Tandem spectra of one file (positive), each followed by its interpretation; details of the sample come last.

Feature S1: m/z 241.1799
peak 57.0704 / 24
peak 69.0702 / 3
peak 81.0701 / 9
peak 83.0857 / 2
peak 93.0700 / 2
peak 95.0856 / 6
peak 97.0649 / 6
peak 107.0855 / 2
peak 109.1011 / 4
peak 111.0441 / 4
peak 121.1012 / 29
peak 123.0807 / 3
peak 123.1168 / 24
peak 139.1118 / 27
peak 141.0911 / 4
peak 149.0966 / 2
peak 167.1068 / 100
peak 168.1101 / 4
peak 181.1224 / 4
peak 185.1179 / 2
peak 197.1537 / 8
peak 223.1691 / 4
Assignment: The ion is C14H25O3+. It comes off at 3.4 min.
Annotated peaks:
  57.0704 C4H9+
  81.0701 C6H9+
  95.0856 C7H11+
  97.0649 C6H9O+
  109.1011 C8H13+
  121.1012 C9H13+
  123.1168 C9H15+
  139.1118 C9H15O+
  141.0911 C8H13O2+
  167.1068 C10H15O2+ (C4H10O lost)
  197.1537 C12H21O2+ (C2H4O lost)

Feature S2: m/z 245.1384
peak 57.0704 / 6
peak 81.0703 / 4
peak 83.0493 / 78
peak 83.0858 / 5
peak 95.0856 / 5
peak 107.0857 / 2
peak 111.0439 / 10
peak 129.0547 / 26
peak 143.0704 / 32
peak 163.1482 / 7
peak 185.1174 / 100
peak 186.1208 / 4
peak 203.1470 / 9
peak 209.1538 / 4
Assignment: Ion C12H21O5+, likely [M+H]+ of C12H20O5; structure open. It comes off at 3.4 min.
Annotated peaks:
  57.0704 C4H9+
  81.0703 C6H9+
  83.0493 C5H7O+
  83.0858 C6H11+
  95.0856 C7H11+
  111.0439 C6H7O2+
  129.0547 C6H9O3+
  143.0704 C7H11O3+
  185.1174 C10H17O3+ (C2H4O2 lost)

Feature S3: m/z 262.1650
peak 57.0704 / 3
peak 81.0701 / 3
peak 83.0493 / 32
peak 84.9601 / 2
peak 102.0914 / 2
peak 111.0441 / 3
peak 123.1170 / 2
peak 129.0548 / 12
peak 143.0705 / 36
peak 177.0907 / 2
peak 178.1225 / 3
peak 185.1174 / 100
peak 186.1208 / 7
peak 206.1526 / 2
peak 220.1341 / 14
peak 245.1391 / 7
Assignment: Ion C12H24NO5+, likely [M+NH4]+ of C12H20O5; structure open. It comes off at 3.4 min.
Annotated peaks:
  83.0493 C5H7O+
  129.0548 C6H9O3+
  143.0705 C7H11O3+
  185.1174 C10H17O3+ (C2H7NO2 lost)
  245.1391 C12H21O5+ (NH3 lost)

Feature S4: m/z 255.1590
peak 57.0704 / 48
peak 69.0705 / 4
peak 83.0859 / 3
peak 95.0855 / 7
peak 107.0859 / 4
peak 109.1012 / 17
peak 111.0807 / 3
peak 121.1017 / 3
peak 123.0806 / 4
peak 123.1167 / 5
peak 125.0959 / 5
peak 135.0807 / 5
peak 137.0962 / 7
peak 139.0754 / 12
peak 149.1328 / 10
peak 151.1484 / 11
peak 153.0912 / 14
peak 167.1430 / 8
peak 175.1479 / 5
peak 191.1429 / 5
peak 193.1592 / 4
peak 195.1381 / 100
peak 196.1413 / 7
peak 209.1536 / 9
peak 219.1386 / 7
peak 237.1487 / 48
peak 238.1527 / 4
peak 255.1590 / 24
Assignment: The ion is C14H23O4+. It comes off at 3.4 min.
Annotated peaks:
  57.0704 C4H9+
  95.0855 C7H11+
  109.1012 C8H13+
  123.0806 C8H11O+
  123.1167 C9H15+
  125.0959 C8H13O+
  135.0807 C9H11O+
  137.0962 C9H13O+
  139.0754 C8H11O2+
  149.1328 C11H17+
  151.1484 C11H19+
  153.0912 C9H13O2+
  167.1430 C11H19O+ (C3H4O3 lost)
  175.1479 C13H19+ (CH4O4 lost)
  191.1429 C13H19O+ (CH2O2 + H2O lost)
  193.1592 C13H21O+ (CH2O3 lost)
  195.1381 C12H19O2+ (C2H4O2 lost)
  209.1536 C13H21O2+ (CH2O2 lost)
  219.1386 C14H19O2+ (2 H2O lost)
  237.1487 C14H21O3+ (H2O lost)
  255.1590 C14H23O4+ precursor

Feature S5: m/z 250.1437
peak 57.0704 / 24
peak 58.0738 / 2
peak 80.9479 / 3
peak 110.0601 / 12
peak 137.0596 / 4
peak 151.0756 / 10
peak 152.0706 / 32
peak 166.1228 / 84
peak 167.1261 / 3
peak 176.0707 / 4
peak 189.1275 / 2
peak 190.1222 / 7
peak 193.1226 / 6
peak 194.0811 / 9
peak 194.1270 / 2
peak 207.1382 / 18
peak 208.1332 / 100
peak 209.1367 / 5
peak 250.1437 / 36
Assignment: The ion is C14H20NO3+. It comes off at 3.4 min.
Annotated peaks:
  57.0704 C4H9+
  110.0601 C6H8NO+
  137.0596 C8H9O2+
  151.0756 C9H11O2+ (C5H9NO lost)
  152.0706 C8H10NO2+ (C6H10O lost)
  166.1228 C10H16NO+ (C4H4O2 lost)
  190.1222 C12H16NO+ (C2H4O2 lost)
  193.1226 C12H17O2+ (C2H3NO lost)
  194.0811 C10H12NO3+ (C4H8 lost)
  207.1382 C13H19O2+ (HNCO lost)
  208.1332 C12H18NO2+ (C2H2O lost)
  250.1437 C14H20NO3+ precursor

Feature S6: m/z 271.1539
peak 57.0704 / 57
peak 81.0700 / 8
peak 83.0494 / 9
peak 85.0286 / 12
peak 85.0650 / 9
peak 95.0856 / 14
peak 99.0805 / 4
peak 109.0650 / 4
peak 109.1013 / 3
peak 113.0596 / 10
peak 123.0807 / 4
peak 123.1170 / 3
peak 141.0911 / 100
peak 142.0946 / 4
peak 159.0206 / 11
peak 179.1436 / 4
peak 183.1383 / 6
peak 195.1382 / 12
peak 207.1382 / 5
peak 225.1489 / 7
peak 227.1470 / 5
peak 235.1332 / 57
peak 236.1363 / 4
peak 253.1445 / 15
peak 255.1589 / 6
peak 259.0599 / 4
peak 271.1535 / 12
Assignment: The ion is C14H23O5+. It comes off at 3.4 min.
Annotated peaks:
  57.0704 C4H9+
  81.0700 C6H9+
  83.0494 C5H7O+
  85.0286 C4H5O2+
  85.0650 C5H9O+
  95.0856 C7H11+
  99.0805 C6H11O+
  109.0650 C7H9O+
  113.0596 C6H9O2+
  123.0807 C8H11O+
  141.0911 C8H13O2+
  183.1383 C11H19O2+ (C3H4O3 lost)
  195.1382 C12H19O2+ (C2H4O3 lost)
  207.1382 C13H19O2+ (CH2O2 + H2O lost)
  225.1489 C13H21O3+ (CH2O2 lost)
  235.1332 C14H19O3+ (2 H2O lost)
  253.1445 C14H21O4+ (H2O lost)
  271.1535 C14H23O5+ precursor

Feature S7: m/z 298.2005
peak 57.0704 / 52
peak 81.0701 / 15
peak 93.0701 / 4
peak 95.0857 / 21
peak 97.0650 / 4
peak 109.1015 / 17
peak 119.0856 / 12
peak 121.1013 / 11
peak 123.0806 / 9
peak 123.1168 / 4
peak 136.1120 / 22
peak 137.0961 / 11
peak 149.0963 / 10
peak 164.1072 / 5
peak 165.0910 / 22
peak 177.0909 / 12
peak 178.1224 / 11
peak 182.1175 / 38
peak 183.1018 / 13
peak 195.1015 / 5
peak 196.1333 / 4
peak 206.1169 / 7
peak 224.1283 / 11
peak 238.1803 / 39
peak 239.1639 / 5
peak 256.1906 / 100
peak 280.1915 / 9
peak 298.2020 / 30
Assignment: The ion is C16H28NO4+. It comes off at 3.4 min.
Annotated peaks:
  57.0704 C4H9+
  81.0701 C6H9+
  95.0857 C7H11+
  109.1015 C8H13+
  119.0856 C9H11+
  121.1013 C9H13+
  123.0806 C8H11O+
  136.1120 C9H14N+
  137.0961 C9H13O+
  149.0963 C10H13O+
  164.1072 C10H14NO+
  165.0910 C10H13O2+
  178.1224 C11H16NO+
  182.1175 C10H16NO2+
  183.1018 C10H15O3+
  195.1015 C11H15O3+
  196.1333 C11H18NO2+
  224.1283 C12H18NO3+ (C4H10O lost)
  238.1803 C14H24NO2+ (C2H4O2 lost)
  239.1639 C14H23O3+ (C2H5NO lost)
  256.1906 C14H26NO3+ (C2H2O lost)
  280.1915 C16H26NO3+ (H2O lost)
  298.2020 C16H28NO4+ precursor

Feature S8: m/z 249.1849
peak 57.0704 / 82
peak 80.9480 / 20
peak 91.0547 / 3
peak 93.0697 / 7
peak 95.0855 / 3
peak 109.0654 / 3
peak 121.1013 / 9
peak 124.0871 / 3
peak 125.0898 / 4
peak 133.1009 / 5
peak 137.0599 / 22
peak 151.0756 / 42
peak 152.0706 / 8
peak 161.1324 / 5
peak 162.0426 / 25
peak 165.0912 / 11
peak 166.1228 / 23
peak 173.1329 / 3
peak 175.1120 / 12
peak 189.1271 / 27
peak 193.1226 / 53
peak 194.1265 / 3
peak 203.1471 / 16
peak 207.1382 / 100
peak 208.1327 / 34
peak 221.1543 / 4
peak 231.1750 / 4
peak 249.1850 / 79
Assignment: Ion C16H25O2+, likely [M+H]+ of C16H24O2; structure open. It comes off at 3.4 min.
Annotated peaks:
  57.0704 C4H9+
  93.0697 C7H9+
  121.1013 C9H13+
  133.1009 C10H13+
  137.0599 C8H9O2+
  151.0756 C9H11O2+ (C7H14 lost)
  161.1324 C12H17+ (C4H8O2 lost)
  165.0912 C10H13O2+ (C6H12 lost)
  175.1120 C12H15O+ (C4H10O lost)
  189.1271 C13H17O+ (C3H8O lost)
  193.1226 C12H17O2+ (C4H8 lost)
  207.1382 C13H19O2+ (C3H6 lost)
  249.1850 C16H25O2+ precursor

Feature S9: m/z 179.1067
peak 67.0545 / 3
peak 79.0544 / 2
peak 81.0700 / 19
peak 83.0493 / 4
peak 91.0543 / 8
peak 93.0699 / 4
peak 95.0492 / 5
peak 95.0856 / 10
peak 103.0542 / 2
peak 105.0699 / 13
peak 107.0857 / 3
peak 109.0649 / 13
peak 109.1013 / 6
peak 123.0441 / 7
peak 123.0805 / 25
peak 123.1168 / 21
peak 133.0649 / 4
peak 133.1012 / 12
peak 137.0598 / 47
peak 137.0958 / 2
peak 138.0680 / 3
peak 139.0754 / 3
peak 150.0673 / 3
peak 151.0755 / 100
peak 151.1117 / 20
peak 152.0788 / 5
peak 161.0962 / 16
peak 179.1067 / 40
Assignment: The ion is C11H15O2+. It comes off at 3.5 min.
Annotated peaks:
  81.0700 C6H9+ (C5H6O2 lost)
  91.0543 C7H7+ (C4H8O2 lost)
  93.0699 C7H9+ (C4H6O2 lost)
  95.0492 C6H7O+ (C5H8O lost)
  95.0856 C7H11+ (C4H4O2 lost)
  105.0699 C8H9+ (C3H6O2 lost)
  109.0649 C7H9O+ (C4H6O lost)
  109.1013 C8H13+ (C3H2O2 lost)
  123.0441 C7H7O2+ (C4H8 lost)
  123.0805 C8H11O+ (C3H4O lost)
  123.1168 C9H15+ (C2O2 lost)
  133.0649 C9H9O+ (C2H6O lost)
  133.1012 C10H13+ (CH2O2 lost)
  137.0598 C8H9O2+ (C3H6 lost)
  151.0755 C9H11O2+ (C2H4 lost)
  151.1117 C10H15O+ (CO lost)
  161.0962 C11H13O+ (H2O lost)
  179.1067 C11H15O2+ precursor

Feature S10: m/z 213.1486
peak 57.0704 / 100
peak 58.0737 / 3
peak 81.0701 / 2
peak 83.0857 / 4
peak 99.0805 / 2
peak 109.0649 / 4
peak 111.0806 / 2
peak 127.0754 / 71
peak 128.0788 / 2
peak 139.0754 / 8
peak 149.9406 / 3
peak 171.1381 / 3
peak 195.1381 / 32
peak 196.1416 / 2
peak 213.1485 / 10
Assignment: The ion is C12H21O3+. It comes off at 3.5 min.
Annotated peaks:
  57.0704 C4H9+
  127.0754 C7H11O2+ (C5H10O lost)
  139.0754 C8H11O2+ (C4H10O lost)
  195.1381 C12H19O2+ (H2O lost)
  213.1485 C12H21O3+ precursor

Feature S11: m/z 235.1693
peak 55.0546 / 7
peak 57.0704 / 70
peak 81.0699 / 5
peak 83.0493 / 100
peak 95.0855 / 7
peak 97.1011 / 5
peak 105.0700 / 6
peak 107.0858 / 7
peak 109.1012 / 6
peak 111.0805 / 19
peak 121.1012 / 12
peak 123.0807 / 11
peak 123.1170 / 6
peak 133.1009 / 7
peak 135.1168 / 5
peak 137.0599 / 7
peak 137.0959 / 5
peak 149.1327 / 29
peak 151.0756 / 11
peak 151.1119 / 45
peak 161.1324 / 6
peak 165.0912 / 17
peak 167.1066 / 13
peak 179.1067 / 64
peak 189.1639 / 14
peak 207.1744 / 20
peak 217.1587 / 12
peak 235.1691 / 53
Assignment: The ion is C15H23O2+. It comes off at 3.5 min.
Annotated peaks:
  55.0546 C4H7+
  57.0704 C4H9+
  81.0699 C6H9+
  83.0493 C5H7O+
  95.0855 C7H11+
  97.1011 C7H13+
  105.0700 C8H9+
  107.0858 C8H11+
  109.1012 C8H13+
  111.0805 C7H11O+
  121.1012 C9H13+
  123.0807 C8H11O+
  123.1170 C9H15+
  133.1009 C10H13+
  135.1168 C10H15+
  137.0599 C8H9O2+ (C7H14 lost)
  137.0959 C9H13O+ (C6H10O lost)
  149.1327 C11H17+ (C4H6O2 lost)
  151.0756 C9H11O2+ (C6H12 lost)
  151.1119 C10H15O+ (C5H8O lost)
  161.1324 C12H17+ (C3H6O2 lost)
  165.0912 C10H13O2+ (C5H10 lost)
  167.1066 C10H15O2+ (C5H8 lost)
  179.1067 C11H15O2+ (C4H8 lost)
  189.1639 C14H21+ (CH2O2 lost)
  207.1744 C14H23O+ (CO lost)
  217.1587 C15H21O+ (H2O lost)
  235.1691 C15H23O2+ precursor

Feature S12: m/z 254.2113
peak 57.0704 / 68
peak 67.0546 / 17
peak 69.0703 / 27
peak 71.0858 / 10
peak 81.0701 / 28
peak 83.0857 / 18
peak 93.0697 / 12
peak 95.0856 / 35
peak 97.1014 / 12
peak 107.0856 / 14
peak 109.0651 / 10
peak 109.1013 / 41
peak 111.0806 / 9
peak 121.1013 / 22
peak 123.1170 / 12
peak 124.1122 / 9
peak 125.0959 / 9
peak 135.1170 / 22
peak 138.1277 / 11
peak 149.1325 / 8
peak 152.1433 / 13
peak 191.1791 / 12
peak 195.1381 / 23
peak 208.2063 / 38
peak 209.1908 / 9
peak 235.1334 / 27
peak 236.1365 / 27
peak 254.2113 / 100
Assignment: The ion is C15H28NO2+. It comes off at 3.5 min.
Annotated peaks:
  57.0704 C4H9+
  67.0546 C5H7+
  69.0703 C5H9+
  71.0858 C5H11+
  81.0701 C6H9+
  83.0857 C6H11+
  93.0697 C7H9+
  95.0856 C7H11+
  97.1014 C7H13+
  107.0856 C8H11+
  109.0651 C7H9O+
  109.1013 C8H13+
  111.0806 C7H11O+
  121.1013 C9H13+
  123.1170 C9H15+
  125.0959 C8H13O+
  135.1170 C10H15+
  149.1325 C11H17+
  152.1433 C10H18N+
  191.1791 C14H23+ (CH5NO2 lost)
  195.1381 C12H19O2+ (C3H9N lost)
  208.2063 C14H26N+ (CH2O2 lost)
  209.1908 C14H25O+ (CH3NO lost)
  254.2113 C15H28NO2+ precursor

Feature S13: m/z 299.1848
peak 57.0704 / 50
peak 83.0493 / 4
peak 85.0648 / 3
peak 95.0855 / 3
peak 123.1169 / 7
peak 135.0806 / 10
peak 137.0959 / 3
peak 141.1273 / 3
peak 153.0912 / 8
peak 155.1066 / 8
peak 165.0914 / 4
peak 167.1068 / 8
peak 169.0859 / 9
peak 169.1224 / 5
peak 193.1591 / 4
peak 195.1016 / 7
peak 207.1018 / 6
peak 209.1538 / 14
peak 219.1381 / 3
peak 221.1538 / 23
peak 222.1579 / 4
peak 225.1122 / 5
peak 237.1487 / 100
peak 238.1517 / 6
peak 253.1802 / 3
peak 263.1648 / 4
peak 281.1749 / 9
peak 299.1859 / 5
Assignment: Ion formula probably C16H27O5+. It comes off at 3.5 min.
Annotated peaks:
  57.0704 C4H9+
  123.1169 C9H15+
  135.0806 C9H11O+
  153.0912 C9H13O2+
  155.1066 C9H15O2+
  165.0914 C10H13O2+
  167.1068 C10H15O2+
  169.0859 C9H13O3+
  169.1224 C10H17O2+
  193.1591 C13H21O+
  195.1016 C11H15O3+
  209.1538 C13H21O2+ (C3H6O3 lost)
  221.1538 C14H21O2+ (C2H6O3 lost)
  225.1122 C12H17O4+ (C4H10O lost)
  237.1487 C14H21O3+ (C2H6O2 lost)
  263.1648 C16H23O3+ (2 H2O lost)
  281.1749 C16H25O4+ (H2O lost)
  299.1859 C16H27O5+ precursor

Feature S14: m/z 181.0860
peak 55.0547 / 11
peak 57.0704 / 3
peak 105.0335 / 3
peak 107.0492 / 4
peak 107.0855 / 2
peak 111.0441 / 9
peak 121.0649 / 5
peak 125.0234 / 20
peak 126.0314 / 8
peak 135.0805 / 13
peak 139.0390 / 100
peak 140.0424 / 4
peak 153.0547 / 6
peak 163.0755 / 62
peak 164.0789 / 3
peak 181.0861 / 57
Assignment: Ion C10H13O3+, likely [M+H]+ of C10H12O3; structure open. It comes off at 3.5 min.
Annotated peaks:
  55.0547 C4H7+
  111.0441 C6H7O2+ (C4H6O lost)
  121.0649 C8H9O+ (C2H4O2 lost)
  125.0234 C6H5O3+ (C4H8 lost)
  135.0805 C9H11O+ (CH2O2 lost)
  139.0390 C7H7O3+ (C3H6 lost)
  153.0547 C8H9O3+ (C2H4 lost)
  163.0755 C10H11O2+ (H2O lost)
  181.0861 C10H13O3+ precursor

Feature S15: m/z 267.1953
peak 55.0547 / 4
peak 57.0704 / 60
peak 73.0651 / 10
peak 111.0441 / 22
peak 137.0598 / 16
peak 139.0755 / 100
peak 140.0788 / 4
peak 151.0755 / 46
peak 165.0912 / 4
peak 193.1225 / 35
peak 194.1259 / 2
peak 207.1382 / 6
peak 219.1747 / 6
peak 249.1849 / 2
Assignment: The ion is C16H27O3+. It comes off at 3.5 min.
Annotated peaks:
  57.0704 C4H9+
  73.0651 C4H9O+
  111.0441 C6H7O2+
  137.0598 C8H9O2+
  139.0755 C8H11O2+
  151.0755 C9H11O2+
  165.0912 C10H13O2+
  193.1225 C12H17O2+ (C4H10O lost)
  207.1382 C13H19O2+ (C3H8O lost)
  219.1747 C15H23O+ (CH4O2 lost)

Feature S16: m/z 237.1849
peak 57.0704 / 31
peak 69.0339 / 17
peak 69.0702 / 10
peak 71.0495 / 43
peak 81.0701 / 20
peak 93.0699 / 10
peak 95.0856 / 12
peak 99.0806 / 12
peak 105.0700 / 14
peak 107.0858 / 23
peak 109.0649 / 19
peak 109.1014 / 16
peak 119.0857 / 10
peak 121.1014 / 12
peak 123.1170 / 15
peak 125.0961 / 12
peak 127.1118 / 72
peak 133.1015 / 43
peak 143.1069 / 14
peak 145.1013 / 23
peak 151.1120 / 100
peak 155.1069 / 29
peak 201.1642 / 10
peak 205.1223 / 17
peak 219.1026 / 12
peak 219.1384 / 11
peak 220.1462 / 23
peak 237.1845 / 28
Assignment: The ion is C15H25O2+. It comes off at 3.6 min.
Annotated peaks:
  57.0704 C4H9+
  69.0339 C4H5O+
  69.0702 C5H9+
  71.0495 C4H7O+
  81.0701 C6H9+
  93.0699 C7H9+
  95.0856 C7H11+
  99.0806 C6H11O+
  105.0700 C8H9+
  107.0858 C8H11+
  109.0649 C7H9O+
  109.1014 C8H13+
  119.0857 C9H11+
  121.1014 C9H13+
  123.1170 C9H15+
  125.0961 C8H13O+
  127.1118 C8H15O+
  133.1015 C10H13+
  143.1069 C8H15O2+ (C7H10 lost)
  151.1120 C10H15O+ (C5H10O lost)
  155.1069 C9H15O2+ (C6H10 lost)
  201.1642 C15H21+ (2 H2O lost)
  237.1845 C15H25O2+ precursor

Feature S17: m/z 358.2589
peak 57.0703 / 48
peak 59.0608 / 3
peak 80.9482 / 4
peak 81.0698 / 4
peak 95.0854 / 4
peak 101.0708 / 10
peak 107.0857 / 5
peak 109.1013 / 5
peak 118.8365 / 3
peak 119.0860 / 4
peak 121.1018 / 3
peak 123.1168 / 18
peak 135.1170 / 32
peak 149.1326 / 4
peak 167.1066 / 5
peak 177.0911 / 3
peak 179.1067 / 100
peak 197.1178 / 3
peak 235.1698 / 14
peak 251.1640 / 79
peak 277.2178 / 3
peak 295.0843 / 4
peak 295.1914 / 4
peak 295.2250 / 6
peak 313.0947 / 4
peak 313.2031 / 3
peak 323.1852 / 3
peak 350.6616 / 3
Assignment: Ion C19H36NO5+, likely [M+NH4]+ of C19H32O5; structure open. It comes off at 3.6 min.
Annotated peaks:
  57.0703 C4H9+
  107.0857 C8H11+
  109.1013 C8H13+
  123.1168 C9H15+
  135.1170 C10H15+
  149.1326 C11H17+
  167.1066 C10H15O2+
  179.1067 C11H15O2+
  295.1914 C17H27O4+ (C2H9NO lost)

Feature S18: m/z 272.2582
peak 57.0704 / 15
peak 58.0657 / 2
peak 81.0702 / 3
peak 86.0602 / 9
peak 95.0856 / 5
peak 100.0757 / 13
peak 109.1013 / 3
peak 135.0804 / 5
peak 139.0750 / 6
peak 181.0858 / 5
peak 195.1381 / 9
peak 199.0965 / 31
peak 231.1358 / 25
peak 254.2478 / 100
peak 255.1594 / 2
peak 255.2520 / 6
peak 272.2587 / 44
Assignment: Ion C16H34NO2+, likely [M+H]+ of C16H33NO2; structure open. It comes off at 3.6 min.
Annotated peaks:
  57.0704 C4H9+
  86.0602 C4H8NO+
  95.0856 C7H11+
  100.0757 C5H10NO+
  254.2478 C16H32NO+ (H2O lost)
  272.2587 C16H34NO2+ precursor

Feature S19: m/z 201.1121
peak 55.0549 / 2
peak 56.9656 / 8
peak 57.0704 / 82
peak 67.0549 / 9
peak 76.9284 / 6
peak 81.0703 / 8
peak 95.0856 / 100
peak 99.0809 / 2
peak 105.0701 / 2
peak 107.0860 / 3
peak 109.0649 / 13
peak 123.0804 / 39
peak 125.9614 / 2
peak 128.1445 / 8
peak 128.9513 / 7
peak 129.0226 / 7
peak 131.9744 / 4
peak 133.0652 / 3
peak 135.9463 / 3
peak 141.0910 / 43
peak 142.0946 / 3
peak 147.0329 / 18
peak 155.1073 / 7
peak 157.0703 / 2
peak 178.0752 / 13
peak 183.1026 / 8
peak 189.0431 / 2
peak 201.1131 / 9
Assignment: The ion is C10H17O4+. It comes off at 3.6 min.
Annotated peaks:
  57.0704 C4H9+
  67.0549 C5H7+
  81.0703 C6H9+
  95.0856 C7H11+
  109.0649 C7H9O+ (C3H8O3 lost)
  123.0804 C8H11O+ (C2H6O3 lost)
  141.0910 C8H13O2+ (C2H4O2 lost)
  155.1073 C9H15O2+ (CH2O2 lost)
  183.1026 C10H15O3+ (H2O lost)
  201.1131 C10H17O4+ precursor

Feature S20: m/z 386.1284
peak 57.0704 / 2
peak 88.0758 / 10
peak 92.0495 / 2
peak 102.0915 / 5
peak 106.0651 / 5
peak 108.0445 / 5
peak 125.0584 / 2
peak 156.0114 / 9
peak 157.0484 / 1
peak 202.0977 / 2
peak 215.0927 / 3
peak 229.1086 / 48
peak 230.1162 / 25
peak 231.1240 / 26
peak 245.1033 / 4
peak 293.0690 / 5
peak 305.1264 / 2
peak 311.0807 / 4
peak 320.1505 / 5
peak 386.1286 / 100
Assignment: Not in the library, but it fragments like Sulfapyrazole (Cc1cc(NS(=O)(=O)c2ccc(N)cc2)n(-c2ccccc2)n1) offset by +57.0215 = +C2H3NO. Likely C18H19N5O3S, observed as [M+H]+. Treat the relationship as a lead only. It comes off at 3.6 min.
Annotated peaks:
  92.0495 C6H6N+
  106.0651 C7H8N+
  108.0445 C6H6NO+
  156.0114 C6H6NO2S+
  202.0977 C11H12N3O+
  215.0927 C11H11N4O+
  229.1086 C12H13N4O+
  230.1162 C12H14N4O+•
  231.1240 C12H15N4O+
  293.0690 C12H13N4O3S+ (C6H7N lost)
  386.1286 C18H20N5O3S+ precursor

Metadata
Source given for the study: environmental samples
Acquired on: Q Exactive
Study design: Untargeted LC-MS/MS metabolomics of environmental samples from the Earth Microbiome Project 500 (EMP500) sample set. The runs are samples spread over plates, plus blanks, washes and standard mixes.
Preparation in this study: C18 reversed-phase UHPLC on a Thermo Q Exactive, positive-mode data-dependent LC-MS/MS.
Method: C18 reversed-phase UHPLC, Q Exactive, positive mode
Study: EMP 500 Metabolomics
Accession: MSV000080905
